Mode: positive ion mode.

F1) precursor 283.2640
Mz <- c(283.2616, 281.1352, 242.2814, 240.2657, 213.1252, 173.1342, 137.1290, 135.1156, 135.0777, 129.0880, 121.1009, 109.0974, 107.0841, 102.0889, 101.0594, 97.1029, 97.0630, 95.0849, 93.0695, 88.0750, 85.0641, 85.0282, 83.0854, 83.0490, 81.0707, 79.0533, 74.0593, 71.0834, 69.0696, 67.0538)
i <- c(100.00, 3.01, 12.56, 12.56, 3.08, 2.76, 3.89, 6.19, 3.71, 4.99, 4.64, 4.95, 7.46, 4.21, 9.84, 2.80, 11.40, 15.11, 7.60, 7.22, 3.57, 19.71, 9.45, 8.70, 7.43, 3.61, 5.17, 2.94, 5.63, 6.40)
annotation <- c("precursor", NA, NA, NA, NA, NA, NA, "C10H15+", NA, NA, "C9H13+", NA, "C8H11+", NA, "C5H9O2+", NA, "C6H9O+", "C7H11+", "C7H9+", NA, "C5H9O+", "C4H5O2+", "C6H11+", "C5H7O+", "C6H9+", "C6H7+", NA, "C5H11+", "C5H9+", "C5H7+")
Call: The ion is C18H35O2+. Retention time: 494 s.

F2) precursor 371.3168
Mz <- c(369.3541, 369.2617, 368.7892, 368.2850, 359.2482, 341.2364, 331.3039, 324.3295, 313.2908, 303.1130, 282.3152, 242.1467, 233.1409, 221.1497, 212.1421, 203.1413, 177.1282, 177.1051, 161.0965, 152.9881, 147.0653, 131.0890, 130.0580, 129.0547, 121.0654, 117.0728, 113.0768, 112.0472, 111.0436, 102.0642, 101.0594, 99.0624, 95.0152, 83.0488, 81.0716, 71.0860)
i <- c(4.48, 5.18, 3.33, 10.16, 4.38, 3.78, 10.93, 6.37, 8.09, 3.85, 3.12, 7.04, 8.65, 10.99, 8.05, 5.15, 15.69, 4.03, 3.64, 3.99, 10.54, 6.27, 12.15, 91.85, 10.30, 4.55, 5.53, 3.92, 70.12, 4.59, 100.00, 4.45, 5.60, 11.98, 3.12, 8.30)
annotation <- c(NA, NA, NA, NA, NA, NA, NA, NA, NA, NA, NA, NA, NA, NA, NA, "C14H19O+", "C12H17O+", NA, NA, NA, "C6H11O4+", NA, NA, "C6H9O3+", "C8H9O+", NA, NA, NA, "C6H7O2+", NA, "C5H9O2+", NA, NA, "C5H7O+", NA, "C5H11+")
Call: The ion is C22H43O4+. Retention time: 393 s.

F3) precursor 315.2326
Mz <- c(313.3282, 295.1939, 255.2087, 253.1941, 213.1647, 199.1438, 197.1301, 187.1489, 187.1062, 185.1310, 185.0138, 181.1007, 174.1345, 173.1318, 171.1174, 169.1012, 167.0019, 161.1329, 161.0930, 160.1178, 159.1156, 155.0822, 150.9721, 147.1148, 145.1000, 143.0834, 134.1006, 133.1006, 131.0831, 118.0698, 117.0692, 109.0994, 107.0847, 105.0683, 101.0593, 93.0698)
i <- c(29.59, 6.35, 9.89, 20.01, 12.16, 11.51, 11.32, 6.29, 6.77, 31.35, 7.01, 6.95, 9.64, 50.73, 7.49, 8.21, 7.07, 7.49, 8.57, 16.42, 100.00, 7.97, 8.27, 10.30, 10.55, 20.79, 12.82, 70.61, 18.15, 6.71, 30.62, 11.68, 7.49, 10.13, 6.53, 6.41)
annotation <- c(NA, NA, "C19H27+ (C2H4O2 lost)", "C19H25+ (C2H6O2 lost)", "C16H21+", NA, "C15H17+", "C14H19+", NA, "C14H17+", NA, NA, NA, "C13H17+", "C13H15+", "C13H13+", NA, "C12H17+", NA, NA, "C12H15+", NA, NA, "C11H15+", "C11H13+", "C11H11+", NA, "C10H13+", "C10H11+", NA, "C9H9+", "C8H13+", "C8H11+", "C8H9+", "C5H9O2+", "C7H9+")
Call: C21H31O2+; most likely C21H30O2 as [M+H]+. No structure assigned. Retention time: 470 s.
Structure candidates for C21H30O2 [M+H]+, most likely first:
Methyl dehydroabietate, COC(=O)C1(C)CCCC2(C)c3ccc(C(C)C)cc3CCC12 (0.45)
none of these (0.55)

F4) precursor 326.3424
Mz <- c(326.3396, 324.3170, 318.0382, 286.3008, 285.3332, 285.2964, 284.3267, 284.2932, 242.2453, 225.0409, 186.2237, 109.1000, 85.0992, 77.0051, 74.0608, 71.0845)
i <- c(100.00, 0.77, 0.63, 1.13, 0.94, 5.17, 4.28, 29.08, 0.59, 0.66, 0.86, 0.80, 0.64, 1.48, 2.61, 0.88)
annotation <- c("precursor", NA, NA, NA, NA, NA, "C19H42N+ (C2H2O lost)", "C18H38NO+ (C3H6 lost)", NA, NA, NA, NA, NA, NA, "C3H8NO+", NA)
Call: The ion is C21H44NO+. Retention time: 519 s.
Structure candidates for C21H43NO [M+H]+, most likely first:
N-propyloctadecanamide, CCCCCCCCCCCCCCCCCC(=O)NCCC (0.12)
none of these (0.88)

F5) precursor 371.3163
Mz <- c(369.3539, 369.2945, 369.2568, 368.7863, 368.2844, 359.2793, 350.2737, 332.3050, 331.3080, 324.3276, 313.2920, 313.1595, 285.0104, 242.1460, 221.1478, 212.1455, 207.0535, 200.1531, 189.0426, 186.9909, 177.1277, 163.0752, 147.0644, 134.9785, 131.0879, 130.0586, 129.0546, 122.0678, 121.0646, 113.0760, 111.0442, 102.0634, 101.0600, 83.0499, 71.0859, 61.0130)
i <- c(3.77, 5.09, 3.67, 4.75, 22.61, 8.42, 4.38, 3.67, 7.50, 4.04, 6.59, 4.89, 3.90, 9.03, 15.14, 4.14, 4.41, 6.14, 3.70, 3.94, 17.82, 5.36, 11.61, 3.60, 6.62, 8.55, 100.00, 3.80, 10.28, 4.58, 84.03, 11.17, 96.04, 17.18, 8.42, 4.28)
annotation <- c(NA, NA, NA, NA, NA, NA, NA, NA, NA, NA, NA, NA, NA, NA, NA, NA, NA, NA, NA, NA, "C12H17O+", NA, "C6H11O4+", NA, NA, NA, "C6H9O3+", NA, "C8H9O+", NA, "C6H7O2+", NA, "C5H9O2+", "C5H7O+", "C5H11+", NA)
Call: The ion is C22H43O4+. Retention time: 394 s.

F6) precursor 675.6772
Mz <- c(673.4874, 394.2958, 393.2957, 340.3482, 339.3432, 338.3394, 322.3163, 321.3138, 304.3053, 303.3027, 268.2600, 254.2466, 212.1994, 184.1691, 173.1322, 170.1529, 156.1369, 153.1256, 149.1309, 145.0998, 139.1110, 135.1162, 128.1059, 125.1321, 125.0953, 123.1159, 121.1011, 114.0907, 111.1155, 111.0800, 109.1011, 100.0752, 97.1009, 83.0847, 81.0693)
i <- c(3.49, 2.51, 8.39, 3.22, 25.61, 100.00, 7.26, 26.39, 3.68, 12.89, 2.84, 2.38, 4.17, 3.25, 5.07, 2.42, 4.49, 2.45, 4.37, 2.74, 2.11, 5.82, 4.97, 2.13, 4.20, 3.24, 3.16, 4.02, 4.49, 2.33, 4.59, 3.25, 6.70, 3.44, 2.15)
annotation <- c(NA, NA, NA, NA, NA, "C22H44NO+", NA, "C22H41O+", NA, NA, NA, NA, "C13H26NO+", NA, "C13H17+", NA, "C9H18NO+", NA, "C11H17+", NA, NA, "C10H15+", "C7H14NO+", NA, "C8H13O+", NA, NA, "C6H12NO+", "C8H15+", NA, "C8H13+", NA, "C7H13+", NA, NA)
Call: The ion is C44H87N2O2+. Retention time: 554 s.

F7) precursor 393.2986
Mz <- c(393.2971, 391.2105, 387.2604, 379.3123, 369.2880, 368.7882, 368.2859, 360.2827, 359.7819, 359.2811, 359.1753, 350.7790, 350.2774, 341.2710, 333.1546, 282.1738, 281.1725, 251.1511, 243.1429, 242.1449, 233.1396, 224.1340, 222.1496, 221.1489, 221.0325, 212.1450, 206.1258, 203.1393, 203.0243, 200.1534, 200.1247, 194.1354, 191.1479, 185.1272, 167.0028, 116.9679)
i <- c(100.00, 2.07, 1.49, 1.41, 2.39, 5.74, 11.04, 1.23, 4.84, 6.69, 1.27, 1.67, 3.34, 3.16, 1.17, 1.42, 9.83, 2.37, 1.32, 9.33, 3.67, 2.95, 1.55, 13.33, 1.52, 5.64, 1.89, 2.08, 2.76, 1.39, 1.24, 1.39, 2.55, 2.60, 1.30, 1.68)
annotation <- c("precursor", NA, NA, NA, NA, NA, NA, NA, NA, NA, NA, NA, NA, "C20H37O4+ (C2H5Na lost)", NA, NA, "C14H26NaO4+", NA, NA, NA, NA, NA, NA, "C12H22NaO2+", NA, NA, NA, "C12H20NaO+", NA, NA, NA, NA, NA, NA, NA, NA)
Call: The ion is C22H42NaO4+. Another ion of the same compound would help confirm this. Retention time: 406 s.

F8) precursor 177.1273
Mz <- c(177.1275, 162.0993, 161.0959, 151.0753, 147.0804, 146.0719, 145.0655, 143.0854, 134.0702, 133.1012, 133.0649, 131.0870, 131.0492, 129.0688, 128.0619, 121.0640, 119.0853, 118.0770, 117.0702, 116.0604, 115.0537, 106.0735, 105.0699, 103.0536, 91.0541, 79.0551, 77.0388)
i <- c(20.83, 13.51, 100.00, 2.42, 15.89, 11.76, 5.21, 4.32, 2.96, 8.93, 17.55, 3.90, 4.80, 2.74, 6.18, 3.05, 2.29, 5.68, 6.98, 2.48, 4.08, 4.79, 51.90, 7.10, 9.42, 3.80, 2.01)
annotation <- c("precursor", NA, "C11H13O+ (CH4 lost)", NA, "C10H11O+ (C2H6 lost)", NA, NA, "C11H11+ (CH6O lost)", NA, "C10H13+ (C2H4O lost)", "C9H9O+ (C3H8 lost)", NA, NA, NA, NA, NA, NA, NA, "C9H9+ (C3H8O lost)", NA, "C9H7+ (C3H10O lost)", NA, "C8H9+ (C4H8O lost)", "C8H7+ (C4H10O lost)", "C7H7+ (C5H10O lost)", NA, NA)
Call: The ion is C12H17O+. Retention time: 390 s.
Structure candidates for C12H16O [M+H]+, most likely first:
1-(4-tert-butylphenyl)ethanone, CC(=O)c1ccc(C(C)(C)C)cc1 (0.21)
none of these (0.79)

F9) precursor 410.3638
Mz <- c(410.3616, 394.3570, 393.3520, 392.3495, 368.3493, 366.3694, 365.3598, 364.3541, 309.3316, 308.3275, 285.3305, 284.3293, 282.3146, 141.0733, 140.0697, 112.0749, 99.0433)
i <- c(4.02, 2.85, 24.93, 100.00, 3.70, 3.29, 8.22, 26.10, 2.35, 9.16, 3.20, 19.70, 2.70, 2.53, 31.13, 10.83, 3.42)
annotation <- c("precursor", NA, NA, "C25H46NO2+ (H2O lost)", NA, NA, NA, "C24H46NO+ (CH2O2 lost)", NA, "C21H42N+", NA, "C19H42N+", NA, NA, "C7H10NO2+", "C6H10NO+", NA)
Call: C25H48NO3+; most likely C25H47NO3 as [M+H]+. No structure assigned. Retention time: 543 s.

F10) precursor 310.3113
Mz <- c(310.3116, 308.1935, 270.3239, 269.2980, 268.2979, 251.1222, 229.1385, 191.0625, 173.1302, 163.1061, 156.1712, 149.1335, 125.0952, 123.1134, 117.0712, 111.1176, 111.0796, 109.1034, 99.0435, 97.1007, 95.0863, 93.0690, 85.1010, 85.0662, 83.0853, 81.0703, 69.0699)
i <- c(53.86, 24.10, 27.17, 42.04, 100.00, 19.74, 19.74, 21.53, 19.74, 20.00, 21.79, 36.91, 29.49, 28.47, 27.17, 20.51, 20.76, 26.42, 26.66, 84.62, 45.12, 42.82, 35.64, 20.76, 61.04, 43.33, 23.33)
annotation <- c("precursor", NA, NA, NA, "C18H38N+ (C2H2O lost)", NA, NA, NA, NA, NA, NA, "C11H17+", "C8H13O+", NA, NA, "C8H15+", "C7H11O+", NA, NA, "C7H13+", "C7H11+", "C7H9+", "C6H13+", "C5H9O+", "C6H11+", "C6H9+", "C5H9+")
Call: The ion is C20H40NO+. Retention time: 500 s.

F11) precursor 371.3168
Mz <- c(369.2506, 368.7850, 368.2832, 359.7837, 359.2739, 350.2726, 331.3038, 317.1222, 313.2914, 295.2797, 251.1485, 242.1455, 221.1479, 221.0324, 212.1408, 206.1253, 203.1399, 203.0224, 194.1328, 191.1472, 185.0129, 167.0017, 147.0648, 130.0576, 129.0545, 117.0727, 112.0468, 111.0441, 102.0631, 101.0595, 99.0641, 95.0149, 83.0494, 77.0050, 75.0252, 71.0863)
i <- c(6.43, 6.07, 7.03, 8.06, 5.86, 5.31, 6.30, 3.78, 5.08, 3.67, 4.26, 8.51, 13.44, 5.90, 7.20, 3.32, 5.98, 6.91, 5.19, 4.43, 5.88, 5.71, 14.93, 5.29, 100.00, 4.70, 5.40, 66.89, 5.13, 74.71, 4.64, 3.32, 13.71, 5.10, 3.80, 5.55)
annotation <- c(NA, NA, NA, NA, NA, NA, NA, NA, NA, NA, NA, NA, NA, NA, NA, NA, "C14H19O+", NA, NA, NA, NA, NA, "C6H11O4+", NA, "C6H9O3+", NA, NA, "C6H7O2+", NA, "C5H9O2+", NA, NA, "C5H7O+", NA, NA, "C5H11+")
Call: The ion is C22H43O4+. Retention time: 408 s.

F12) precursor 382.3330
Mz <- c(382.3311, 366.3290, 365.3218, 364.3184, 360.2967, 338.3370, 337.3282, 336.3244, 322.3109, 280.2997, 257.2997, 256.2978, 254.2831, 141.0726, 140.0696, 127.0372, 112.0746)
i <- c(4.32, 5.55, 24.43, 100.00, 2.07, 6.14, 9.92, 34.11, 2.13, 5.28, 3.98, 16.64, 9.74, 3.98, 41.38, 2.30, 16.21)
annotation <- c("precursor", NA, NA, "C23H42NO2+ (H2O lost)", NA, "C22H44NO+ (CO2 lost)", NA, "C22H42NO+ (CH2O2 lost)", NA, "C19H38N+", NA, "C17H38N+", "C17H36N+", NA, "C7H10NO2+", NA, "C6H10NO+")
Call: C23H44NO3+; most likely C23H43NO3 as [M+H]+. No structure assigned. Retention time: 498 s.

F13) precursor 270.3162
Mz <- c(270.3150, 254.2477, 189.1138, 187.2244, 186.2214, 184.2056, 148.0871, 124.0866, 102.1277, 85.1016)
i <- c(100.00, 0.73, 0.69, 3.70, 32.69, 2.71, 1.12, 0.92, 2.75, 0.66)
annotation <- c("precursor", NA, NA, NA, "C12H28N+ (C6H12 lost)", "C12H26N+ (C6H14 lost)", NA, NA, "C6H16N+", NA)
Call: The ion is C18H40N+. Retention time: 731 s.

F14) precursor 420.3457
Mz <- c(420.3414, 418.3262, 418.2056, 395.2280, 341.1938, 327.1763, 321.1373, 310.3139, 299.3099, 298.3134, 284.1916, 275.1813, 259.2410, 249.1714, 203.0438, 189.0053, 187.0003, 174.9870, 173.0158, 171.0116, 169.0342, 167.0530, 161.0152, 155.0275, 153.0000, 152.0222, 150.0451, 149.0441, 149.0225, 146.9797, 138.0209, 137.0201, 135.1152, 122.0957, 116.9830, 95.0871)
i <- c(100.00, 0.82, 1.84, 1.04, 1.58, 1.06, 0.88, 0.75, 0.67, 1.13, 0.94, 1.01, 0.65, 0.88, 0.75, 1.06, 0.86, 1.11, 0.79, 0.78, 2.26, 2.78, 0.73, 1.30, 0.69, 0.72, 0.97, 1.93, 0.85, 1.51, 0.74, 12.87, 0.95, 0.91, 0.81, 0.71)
annotation <- c("precursor", NA, NA, NA, NA, NA, NA, NA, NA, NA, NA, NA, NA, NA, NA, NA, NA, NA, NA, NA, NA, NA, NA, NA, NA, NA, NA, NA, NA, NA, NA, "C5H6NaO3+", NA, "C8H12N+", NA, NA)
Call: C24H47NNaO3+; most likely C24H47NO3 as [M+Na]+. No structure assigned. Another ion of the same compound would help confirm this. Retention time: 528 s.

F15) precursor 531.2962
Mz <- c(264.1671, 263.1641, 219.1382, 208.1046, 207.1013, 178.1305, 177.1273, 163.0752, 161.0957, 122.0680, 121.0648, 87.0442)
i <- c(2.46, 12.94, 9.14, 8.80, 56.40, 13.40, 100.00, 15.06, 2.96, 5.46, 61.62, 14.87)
annotation <- c(NA, "C16H23O3+", "C14H19O2+", NA, "C12H15O3+", NA, "C12H17O+", "C10H11O2+", NA, NA, "C8H9O+", "C4H7O2+")
Call: The ion is C30H43O8+. Retention time: 384 s.

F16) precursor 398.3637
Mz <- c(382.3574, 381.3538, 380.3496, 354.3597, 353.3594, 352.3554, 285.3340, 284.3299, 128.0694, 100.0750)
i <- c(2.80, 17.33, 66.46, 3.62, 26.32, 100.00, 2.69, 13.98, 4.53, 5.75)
annotation <- c(NA, NA, "C24H46NO2+ (H2O lost)", NA, NA, "C23H46NO+ (CH2O2 lost)", NA, "C19H42N+", "C6H10NO2+", "C5H10NO+")
Call: C24H48NO3+; most likely C24H47NO3 as [M+H]+. No structure assigned. Retention time: 528 s.
Structure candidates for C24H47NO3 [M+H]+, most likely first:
CCCCCCCCCCCCCCCCCCN(C)C(=O)CCCC(=O)O (in silico) (0.23)
none of these (0.77)

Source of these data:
Acquired on: maXis
Run details: run type: blank
Keywords: mouse, enteric nervous system
